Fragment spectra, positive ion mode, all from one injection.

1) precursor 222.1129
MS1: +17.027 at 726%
{222.1128, 100}(precursor) {186.1255, 5} {178.1234, 26}(C11H16NO+)
{163.0746, 8} {163.0398, 30}(C9H7O3+) {149.0235, 19}(C8H5O3+)
{135.0447, 34}(C8H7O2+) {119.0496, 34}(C8H7O+) {118.0416, 7}(C8H6O+•)
{107.0492, 11}(C7H7O+) {91.0545, 20}(C7H7+) {58.0655, 28}(C3H8N+)
Interpretation: Ion C12H16NO3+, likely [M]+ of C12H16NO3; structure open. It comes off at 576 s. Collision energy 40.
Ranked candidates for C12H16NO3 [M]+: C[N+](C)(C)CC(=O)c1ccc(C(=O)O)cc1 (in silico) 20%; other 80%

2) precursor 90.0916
{90.0917, 64}(precursor) {79.8913, 4} {72.0810, 100}(C4H10N+)
{70.0655, 11} {55.9041, 4}
Interpretation: The ion is C4H12NO+. Possibly formed in the source. It comes off at 576 s. Collision energy 40.

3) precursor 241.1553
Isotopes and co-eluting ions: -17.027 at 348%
{241.1557, 73}(precursor) {195.1402, 3} {195.0764, 16}
{172.0967, 4} {171.1133, 100}(C8H15N2O2+) {170.0226, 3}
{153.8747, 3} {149.0711, 8} {141.0304, 3}
{126.0916, 11}(C7H12NO+) {125.1077, 60}(C7H13N2+) {110.0716, 3}
{98.0964, 3} {71.0493, 5}(C4H7O+)
Interpretation: The ion is C12H21N2O3+. Likely class: Carboxylic acids and derivatives. It comes off at 577 s. Collision energy 40.

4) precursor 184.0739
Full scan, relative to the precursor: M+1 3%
{184.0739, 100}(precursor) {125.0002, 50}(C2H6O4P+) {104.1072, 2}(C5H14NO+)
{98.9845, 7}(H4O4P+) {86.0967, 53}(C5H12N+) {71.0731, 5}
{60.0811, 9}(C3H10N+)
Interpretation: The ion is C5H15NO4P+. It comes off at 578 s. Collision energy 40.

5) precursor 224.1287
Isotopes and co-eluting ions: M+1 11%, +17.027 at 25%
{224.1287, 100}(precursor) {165.0551, 32}(C9H9O3+) {150.0273, 3}
{121.0652, 19}(C8H9O+) {119.0495, 5}(C8H7O+) {105.0449, 2}
{103.0544, 2} {95.0493, 3}(C6H7O+) {93.0702, 48}(C7H9+)
{91.0546, 12}(C7H7+) {79.0544, 14}(C6H7+) {77.0387, 3}(C6H5+)
{60.0811, 5}(C3H10N+) {58.0655, 8}(C3H8N+)
Interpretation: The ion is C12H18NO3+. It comes off at 578 s. Collision energy 40.
Ranked candidates for C12H18NO3 [M]+: tyrosine betaine, C[N+](C)(C)C(Cc1ccc(O)cc1)C(=O)O 10%; C[N+](C)(C)CC(OC(=O)O)c1ccccc1 (in silico) 5%; other 85%

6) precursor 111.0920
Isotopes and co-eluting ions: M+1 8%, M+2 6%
{111.0920, 100}(precursor) {98.9120, 1} {88.0043, 2}
{83.0606, 4}(C4H7N2+) {83.0488, 1} {82.0528, 2}
{79.0160, 1} {70.0654, 17}(C4H8N+) {70.0402, 2}
{69.0701, 1}(C5H9+) {55.0545, 1}(C4H7+)
Interpretation: The ion is C6H11N2+. It comes off at 578 s. Collision energy 40.

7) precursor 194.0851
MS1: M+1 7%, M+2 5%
{177.1128, 3} {149.0242, 6} {136.0482, 6}
{135.0444, 5} {133.0864, 27}(C6H13O3+) {124.0152, 8}
{123.0116, 13}(C3H7O3S+) {107.0706, 5}(C4H11O3+) {89.0600, 100}(C4H9O2+)
{73.0843, 30} {72.0809, 32}(C4H10N+) {72.0765, 5}
{71.0732, 6} {59.0495, 3}
Interpretation: The ion is C7H16NO3S+. It comes off at 578 s. Collision energy 40.

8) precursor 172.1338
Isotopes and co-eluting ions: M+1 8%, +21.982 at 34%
{155.1068, 18}(C9H15O2+) {137.0966, 5}(C9H13O+) {126.1115, 35}
{125.1076, 7} {119.0862, 8}(C9H11+) {115.9643, 6}
{109.1016, 100}(C8H13+) {98.9846, 30} {95.0857, 9}(C7H11+)
{83.0859, 8}(C6H11+) {83.0605, 8} {81.0702, 13}(C6H9+)
{67.0546, 63}(C5H7+) {55.0547, 7}(C4H7+)
Interpretation: The ion is C9H18NO2+. It comes off at 579 s. Collision energy 40.

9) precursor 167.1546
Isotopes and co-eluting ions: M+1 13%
{167.1549, 100}(precursor) {151.0973, 2} {149.0236, 4}
{139.1236, 5}(C8H15N2+) {138.1157, 2} {126.1278, 2}(C8H16N+)
{122.0968, 3}(C8H12N+) {121.1019, 2}(C9H13+) {109.0654, 2}
{107.0858, 3}(C8H11+) {89.0599, 4} {84.0445, 2}
{81.0701, 2}(C6H9+) {70.0653, 3}(C4H8N+)
Interpretation: The ion is C10H19N2+. It comes off at 580 s. Collision energy 40.

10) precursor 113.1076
{96.0449, 4} {86.0602, 9} {70.0654, 100}(C4H8N+)
Interpretation: The ion is C6H13N2+. It comes off at 580 s. Collision energy 40.

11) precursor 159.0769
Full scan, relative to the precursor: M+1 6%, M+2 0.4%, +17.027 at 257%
{159.0770, 28}(precursor) {116.0706, 3} {115.0869, 8}(C5H11N2O+)
{114.0554, 16}(C5H8NO2+) {113.0713, 66}(C5H9N2O+) {86.0602, 3}
{70.0654, 100}(C4H8N+)
Interpretation: The ion is C6H11N2O3+. Likely class: Carboxylic acids and derivatives. It comes off at 581 s. Collision energy 40.

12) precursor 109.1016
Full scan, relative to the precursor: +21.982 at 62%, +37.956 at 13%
{109.1015, 100}(precursor) {81.0702, 39}(C6H9+) {79.0545, 8}(C6H7+)
{67.0544, 79}(C5H7+) {60.9280, 6}
Interpretation: The ion is C8H13+. It comes off at 581 s. Collision energy 40.

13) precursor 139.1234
{139.1234, 100}(precursor) {112.9235, 1} {111.0920, 12}(C6H11N2+)
{98.0967, 8}(C6H12N+) {81.0701, 1}(C6H9+) {70.0654, 2}(C4H8N+)
Interpretation: The ion is C8H15N2+. It comes off at 582 s. Collision energy 40.

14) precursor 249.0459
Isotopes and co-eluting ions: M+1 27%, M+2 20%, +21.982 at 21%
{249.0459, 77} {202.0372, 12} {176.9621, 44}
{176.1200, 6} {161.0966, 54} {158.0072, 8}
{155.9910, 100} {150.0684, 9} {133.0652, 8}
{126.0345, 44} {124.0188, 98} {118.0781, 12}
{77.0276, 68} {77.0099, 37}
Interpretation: No confident match or formula. It comes off at 585 s. Collision energy 40.

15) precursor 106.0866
{106.0866, 76}(precursor) {88.0761, 100}(C4H10NO+) {88.0394, 15}
{70.0654, 72}(C4H8N+) {60.0448, 72}(C2H6NO+)
Interpretation: C4H11NO2, seen as [M+H]+; assigned to Diethanolamine, OCCNCCO. Likely class: Organonitrogen compounds. It comes off at 586 s. Collision energy 40.
Ranked candidates for C4H11NO2 [M+H]+: Diethanolamine, OCCNCCO 90%; other 10%

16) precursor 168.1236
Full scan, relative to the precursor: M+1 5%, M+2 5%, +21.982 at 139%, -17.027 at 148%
{151.0971, 46}(C6H15O4+) {151.0759, 6} {150.0555, 12}
{150.0193, 18} {133.0864, 10}(C6H13O3+) {125.1077, 4}
{124.0399, 17} {123.0116, 15} {107.0704, 7}(C4H11O3+)
{98.0605, 24} {96.0447, 11} {95.0608, 7}
{89.0600, 100}(C4H9O2+) {71.0858, 6}(C5H11+)
Interpretation: The ion is C6H18NO4+. Likely class: Organooxygen compounds. It comes off at 586 s. Collision energy 40.

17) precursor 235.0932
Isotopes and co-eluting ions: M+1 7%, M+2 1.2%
{219.0701, 17} {218.0862, 19} {173.0650, 19}
{159.0660, 12}(C7H11O4+) {146.9890, 13} {131.0537, 29}
{130.0505, 16}(C5H8NO3+) {107.0538, 59} {106.0502, 100}(C3H8NO3+)
{88.0396, 15}(C3H6NO2+) {85.0481, 45} {84.0447, 64}(C4H6NO+)
{61.0482, 17} {60.0447, 56}(C2H6NO+)
Interpretation: Ion C8H15N2O6+, likely [M+H]+ of C8H14N2O6; structure open. Likely class: Carboxylic acids and derivatives. It comes off at 587 s. Collision energy 40.
Ranked candidates for C8H14N2O6 [M+H]+: NC(CCC(=O)NC(CO)C(=O)O)C(=O)O 44%; H-glu-ser-oh, NC(CCC(=O)O)C(=O)NC(CO)C(=O)O 3%; other 53%

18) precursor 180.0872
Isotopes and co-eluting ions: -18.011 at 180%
{180.0878, 46}(precursor) {174.9847, 46} {162.0768, 100}(C6H12NO4+)
{152.1078, 58} {144.0657, 63}(C6H10NO3+) {127.0400, 45}(C6H7O3+)
{124.0763, 50} {115.0393, 46}(C5H7O3+) {109.1011, 43}
{105.0338, 50} {104.9464, 50} {97.0285, 75}(C5H5O2+)
{85.0285, 91}(C4H5O2+) {73.0288, 51}(C3H5O2+)
Interpretation: The ion is C6H14NO5+. It comes off at 587 s. Collision energy 40.
Ranked candidates for C6H13NO5 [M+H]+: Glucosamine, NC1C(O)OC(CO)C(O)C1O 29%; 2-amino-3,4,5,6-tetrahydroxyhexanal, NC(C=O)C(O)C(O)C(O)CO 12%; Scyllo-inosamine, NC1C(O)C(O)C(O)C(O)C1O 9%; Fructosamine, NCC1(O)OCC(O)C(O)C1O 8%; Kanosamine, NC(C(O)C=O)C(O)C(O)CO 5%; other 37%

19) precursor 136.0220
{136.0220, 100}(precursor) {109.0108, 6}(C6H5S+) {103.8607, 1}
{102.0836, 1}
Interpretation: The ion is C7H6NS+. It comes off at 588 s. Collision energy 40.

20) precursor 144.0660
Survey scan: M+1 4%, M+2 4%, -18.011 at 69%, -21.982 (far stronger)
{144.0663, 100}(precursor) {126.0558, 62}(C6H8NO2+) {101.0487, 23}
{98.0606, 75}(C5H8NO+)
Interpretation: The ion is C6H10NO3+. It comes off at 588 s. Collision energy 40.

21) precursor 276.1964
{276.1964, 32}(precursor) {234.1858, 100}(C15H24NO+) {233.1908, 17}(C16H25O+)
{217.1593, 8}(C15H21O+) {178.1237, 9}(C11H16NO+) {177.1275, 6}(C12H17O+)
{168.0660, 6} {161.0966, 7}(C11H13O+) {147.0769, 63}
{130.0503, 98} {101.0711, 10} {84.0810, 10}(C5H10N+)
{84.0447, 82}(C4H6NO+) {57.0703, 18}(C4H9+)
Interpretation: The ion is C17H26NO2+. It comes off at 588 s. Collision energy 40.

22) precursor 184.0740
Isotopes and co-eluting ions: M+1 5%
{184.0740, 100}(precursor) {125.0003, 48}(C2H6O4P+) {104.1067, 1}
{98.9845, 7}(H4O4P+) {86.0967, 53}(C5H12N+) {71.0732, 3}
{60.0812, 8}(C3H10N+)
Interpretation: The ion is C5H15NO4P+. It comes off at 589 s. Collision energy 40.

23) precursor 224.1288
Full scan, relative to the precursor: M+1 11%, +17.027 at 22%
{224.1288, 100}(precursor) {165.0552, 36}(C9H9O3+) {150.0271, 3}
{121.0652, 19}(C8H9O+) {119.0497, 4}(C8H7O+) {105.0448, 2}
{103.0544, 2}(C8H7+) {95.0492, 2}(C6H7O+) {93.0702, 49}(C7H9+)
{91.0545, 11}(C7H7+) {79.0545, 13}(C6H7+) {77.0387, 3}(C6H5+)
{60.0812, 5}(C3H10N+) {58.0655, 7}(C3H8N+)
Interpretation: The ion is C12H18NO3+. It comes off at 589 s. Collision energy 40.
Ranked candidates for C12H18NO3 [M]+: tyrosine betaine, C[N+](C)(C)C(Cc1ccc(O)cc1)C(=O)O 10%; C[N+](C)(C)CC(OC(=O)O)c1ccccc1 (in silico) 5%; other 85%

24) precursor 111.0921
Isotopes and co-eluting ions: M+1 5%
{111.0920, 100}(precursor) {93.0703, 1} {88.0045, 3}
{83.0608, 6}(C4H7N2+) {82.0526, 3} {70.0654, 19}(C4H8N+)
{70.0403, 4} {69.0701, 2}(C5H9+) {64.9967, 1}
{55.0546, 3}(C4H7+)
Interpretation: The ion is C6H11N2+. It comes off at 589 s. Collision energy 40.

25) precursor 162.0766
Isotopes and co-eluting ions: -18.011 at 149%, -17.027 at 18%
{162.0771, 49}(precursor) {144.0659, 89}(C6H10NO3+) {126.0556, 20}(C6H8NO2+)
{116.0711, 35}(C5H10NO2+) {105.0339, 34} {103.0395, 21}(C4H7O3+)
{102.0556, 17}(C4H8NO2+) {98.0604, 100}(C5H8NO+) {97.0287, 32}(C5H5O2+)
{85.0287, 35}(C4H5O2+) {84.0448, 31}(C4H6NO+) {72.0445, 13}(C3H6NO+)
{70.0655, 13}(C4H8N+) {60.0449, 24}(C2H6NO+)
Interpretation: The ion is C6H12NO4+. It comes off at 589 s. Collision energy 40.

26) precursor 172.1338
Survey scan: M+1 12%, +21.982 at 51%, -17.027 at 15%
{155.1067, 22}(C9H15O2+) {137.0968, 7}(C9H13O+) {126.1113, 31}
{126.0917, 7} {126.0555, 20} {125.1076, 5}
{119.0856, 7}(C9H11+) {109.1016, 100}(C8H13+) {98.0603, 12}
{95.0859, 7}(C7H11+) {83.0858, 8}(C6H11+) {81.0700, 10}(C6H9+)
{67.0545, 61}(C5H7+) {55.0548, 6}(C4H7+)
Interpretation: The ion is C9H18NO2+. It comes off at 590 s. Collision energy 40.

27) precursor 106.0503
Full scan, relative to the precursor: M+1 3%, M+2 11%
{106.0503, 9}(precursor) {88.0760, 59} {88.0394, 12}(C3H6NO2+)
{70.0653, 40} {60.0447, 100}(C2H6NO+)
Interpretation: The ion is C3H8NO3+. Likely class: Carboxylic acids and derivatives. Possibly formed in the source. It comes off at 590 s. Collision energy 40.

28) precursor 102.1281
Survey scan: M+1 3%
{102.1280, 100}(precursor) {85.0287, 5} {84.0448, 3}
{74.0966, 15}(C4H12N+) {74.0602, 6} {60.0812, 11}(C3H10N+)
{60.0448, 9} {58.0655, 7}(C3H8N+) {56.0499, 9}
Interpretation: The ion is C6H16N+. Likely class: Organonitrogen compounds. It comes off at 590 s. Collision energy 40.

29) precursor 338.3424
{338.3417, 100}(precursor) {321.3153, 21}(C22H41O+) {252.9619, 21}
{227.9297, 18} {181.9242, 22} {163.9861, 24}
{145.9751, 20} {101.9850, 15} {97.1014, 14}(C7H13+)
{95.0857, 15}(C7H11+) {83.0858, 25}(C6H11+) {69.0701, 28}(C5H9+)
{57.0702, 23}(C4H9+) {55.0546, 15}(C4H7+)
Interpretation: The ion is C22H44NO+. It comes off at 590 s. Collision energy 40.

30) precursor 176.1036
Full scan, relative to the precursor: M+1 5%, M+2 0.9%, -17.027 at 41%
{176.1038, 4}(precursor) {159.0768, 100}(C6H11N2O3+) {158.9615, 6}
{149.0241, 3} {141.0660, 3}(C6H9N2O2+) {134.0452, 4}
{116.0710, 10}(C5H10NO2+ (*CCCC(N)C(=O)O)) {116.0344, 2} {115.0869, 14}(C5H11N2O+)
{114.0552, 11}(C5H8NO2+) {113.0712, 67}(C5H9N2O+) {112.0508, 2}
{88.0396, 8} {70.0654, 71}(C4H8N+)
Interpretation: Putatively Citrulline (C6H13N3O3, [M+H]+): NC(=O)NCCCC(N)C(=O)O. Belongs to Organic acids and derivatives > Carboxylic acids and derivatives. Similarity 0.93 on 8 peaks. It comes off at 591 s. Collision energy 40.

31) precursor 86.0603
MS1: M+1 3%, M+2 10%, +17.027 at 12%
{86.0603, 100}(precursor) {69.0451, 3} {69.0338, 3}(C4H5O+)
{68.0496, 4}(C4H6N+) {58.0655, 6}(C3H8N+) {57.0339, 5}(C3H5O+)
{55.0182, 3}(C3H3O+)
Interpretation: Ion C4H8NO+, likely [M+H]+ of C4H7NO; structure open. It comes off at 591 s. Collision energy 40.
Ranked candidates for C4H7NO [M+H]+: Methacrylamide, C=C(C)C(N)=O 10%; 2-(aminomethyl)prop-2-enal, C=C(C=O)CN 4%; cyclopropanecarboxamide, NC(=O)C1CC1 4%; 3-ethenyloxiran-2-amine, C=CC1OC1N 4%; other 78%

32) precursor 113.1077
{113.1076, 52}(precursor) {96.0810, 51}(C6H10N+) {96.0445, 9}
{79.0542, 14} {74.0267, 8} {70.0653, 100}(C4H8N+)
{65.9022, 8}
Interpretation: The ion is C6H13N2+. It comes off at 591 s. Collision energy 40.

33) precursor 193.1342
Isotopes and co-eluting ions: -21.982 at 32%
{193.1342, 100}(precursor) {176.9714, 15} {176.1078, 10}(C11H14NO+)
{165.1392, 65}(C10H17N2+) {158.9610, 9} {148.1124, 17}(C10H14N+)
{147.0056, 17} {125.0837, 10} {124.1126, 11}(C8H14N+)
{123.0113, 36} {110.0603, 13}(C6H8NO+) {97.0890, 17}
{72.0810, 63}(C4H10N+) {71.0733, 13}
Interpretation: The ion is C11H17N2O+. It comes off at 591 s. Collision energy 40.

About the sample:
Instrument: Thermo Q Exactive HF-X Orbitrap
This injection: method: positive ion data-dependent MS/MS; run type: pooled QC; chromatography: HILIC; SeQuant ZIC- pHILIC (150 x 2.1mm,5um); material: Blood (serum)
Dataset: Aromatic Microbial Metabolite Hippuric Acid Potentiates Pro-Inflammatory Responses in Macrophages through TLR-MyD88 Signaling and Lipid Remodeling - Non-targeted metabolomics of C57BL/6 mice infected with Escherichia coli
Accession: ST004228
